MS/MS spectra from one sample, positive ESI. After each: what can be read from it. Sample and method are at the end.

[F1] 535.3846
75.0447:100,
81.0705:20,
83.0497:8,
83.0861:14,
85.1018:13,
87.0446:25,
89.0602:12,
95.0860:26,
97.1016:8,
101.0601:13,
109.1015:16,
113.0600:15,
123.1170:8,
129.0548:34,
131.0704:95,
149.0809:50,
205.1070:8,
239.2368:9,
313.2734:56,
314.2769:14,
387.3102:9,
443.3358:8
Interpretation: The ion is C28H55O9+. Another ion of the same compound would help confirm this. tR 323 s.
Annotated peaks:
- 75.0447: C3H7O2+
- 81.0705: C6H9+
- 83.0497: C5H7O+
- 83.0861: C6H11+
- 85.1018: C6H13+
- 87.0446: C4H7O2+
- 89.0602: C4H9O2+
- 95.0860: C7H11+
- 97.1016: C7H13+
- 101.0601: C5H9O2+
- 109.1015: C8H13+
- 113.0600: C6H9O2+
- 123.1170: C9H15+
- 129.0548: C6H9O3+
- 131.0704: C6H11O3+
- 149.0809: C6H13O4+
- 205.1070: C9H17O5+
- 239.2368: C16H31O+
- 313.2734: C19H37O3+
- 387.3102: C22H43O5+ loss of C6H12O4
- 443.3358: C25H47O6+ loss of C3H8O3

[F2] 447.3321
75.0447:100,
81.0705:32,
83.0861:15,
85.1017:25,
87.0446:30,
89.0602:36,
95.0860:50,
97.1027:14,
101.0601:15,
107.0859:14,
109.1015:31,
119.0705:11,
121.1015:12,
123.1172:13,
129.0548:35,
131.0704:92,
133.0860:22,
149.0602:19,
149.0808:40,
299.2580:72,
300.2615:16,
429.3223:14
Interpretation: Ion C24H47O7+, likely [M+H]+ of C24H46O7; structure open. tR 324 s.
Annotated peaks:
- 75.0447: C3H7O2+
- 81.0705: C6H9+
- 83.0861: C6H11+
- 85.1017: C6H13+
- 87.0446: C4H7O2+
- 95.0860: C7H11+
- 101.0601: C5H9O2+
- 107.0859: C8H11+
- 109.1015: C8H13+
- 119.0705: C5H11O3+
- 121.1015: C9H13+
- 123.1172: C9H15+
- 129.0548: C6H9O3+
- 131.0704: C6H11O3+
- 149.0602: C9H9O2+
- 149.0808: C6H13O4+
- 299.2580: C18H35O3+ loss of C6H12O4
- 429.3223: C24H45O6+ loss of H2O

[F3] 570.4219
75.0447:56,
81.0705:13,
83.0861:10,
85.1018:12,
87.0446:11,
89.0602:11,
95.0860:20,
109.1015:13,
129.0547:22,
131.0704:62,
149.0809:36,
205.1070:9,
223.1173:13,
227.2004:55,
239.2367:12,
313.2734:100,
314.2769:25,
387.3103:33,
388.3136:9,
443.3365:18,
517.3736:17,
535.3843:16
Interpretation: Ion C28H60NO10+, likely [M+NH4]+ of C28H56O10; structure open. Likely class: Glycerolipids. tR 324 s.
Structure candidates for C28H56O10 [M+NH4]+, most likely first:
- 0.18 CCCCCCCCCCCCCCCC(=O)OCC(O)COCC(O)COCC(O)COCC(O)CO (in silico)
- 0.82 something else
Annotated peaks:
- 75.0447: C3H7O2+
- 81.0705: C6H9+
- 83.0861: C6H11+
- 85.1018: C6H13+
- 87.0446: C4H7O2+
- 89.0602: C4H9O2+
- 95.0860: C7H11+
- 109.1015: C8H13+
- 129.0547: C6H9O3+
- 131.0704: C6H11O3+
- 149.0809: C6H13O4+
- 205.1070: C9H17O5+
- 223.1173: C9H19O6+
- 227.2004: C14H27O2+
- 239.2367: C16H31O+
- 313.2734: C19H37O3+
- 443.3365: C25H47O6+ loss of C3H13NO4
- 517.3736: C28H53O8+ loss of 2 H2O + NH3
- 535.3843: C28H55O9+ loss of H2O + NH3

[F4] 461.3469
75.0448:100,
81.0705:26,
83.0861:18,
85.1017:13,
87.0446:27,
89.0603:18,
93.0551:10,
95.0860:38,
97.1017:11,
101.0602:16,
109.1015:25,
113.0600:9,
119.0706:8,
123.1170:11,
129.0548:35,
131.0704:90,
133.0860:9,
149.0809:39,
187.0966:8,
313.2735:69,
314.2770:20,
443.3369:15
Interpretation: The ion is C25H49O7+. Likely class: Glycerolipids. tR 326 s.
Annotated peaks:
- 75.0448: C3H7O2+
- 81.0705: C6H9+
- 83.0861: C6H11+
- 85.1017: C6H13+
- 87.0446: C4H7O2+
- 93.0551: C3H9O3+
- 95.0860: C7H11+
- 97.1017: C7H13+
- 101.0602: C5H9O2+
- 109.1015: C8H13+
- 113.0600: C6H9O2+
- 119.0706: C5H11O3+
- 123.1170: C9H15+
- 129.0548: C6H9O3+
- 131.0704: C6H11O3+
- 149.0809: C6H13O4+
- 187.0966: C9H15O4+
- 313.2735: C19H37O3+ loss of C6H12O4
- 443.3369: C25H47O6+ loss of H2O

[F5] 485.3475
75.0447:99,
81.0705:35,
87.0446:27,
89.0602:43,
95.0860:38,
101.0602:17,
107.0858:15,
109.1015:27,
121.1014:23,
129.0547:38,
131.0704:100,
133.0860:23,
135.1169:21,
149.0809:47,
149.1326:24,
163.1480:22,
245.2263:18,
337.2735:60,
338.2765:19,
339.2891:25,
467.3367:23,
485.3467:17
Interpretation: Ion C27H49O7+, likely [M+H]+ of C27H48O7; structure open. tR 327 s.
Annotated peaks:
- 75.0447: C3H7O2+
- 81.0705: C6H9+
- 87.0446: C4H7O2+
- 95.0860: C7H11+
- 101.0602: C5H9O2+
- 107.0858: C8H11+
- 109.1015: C8H13+
- 121.1014: C9H13+
- 129.0547: C6H9O3+
- 131.0704: C6H11O3+
- 135.1169: C10H15+
- 149.0809: C6H13O4+
- 149.1326: C11H17+
- 163.1480: C12H19+
- 245.2263: C18H29+
- 337.2735: C21H37O3+ loss of C6H12O4
- 339.2891: C21H39O3+ loss of C6H10O4
- 467.3367: C27H47O6+ loss of H2O
- 485.3467: C27H49O7+ precursor

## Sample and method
Listed for the study as a whole: Homo sapiens, environmental samples
MS platform: Orbitrap (Q-Exactive)
Preparation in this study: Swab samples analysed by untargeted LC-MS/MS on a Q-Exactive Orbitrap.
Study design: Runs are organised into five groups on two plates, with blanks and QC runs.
Run details: material: swab
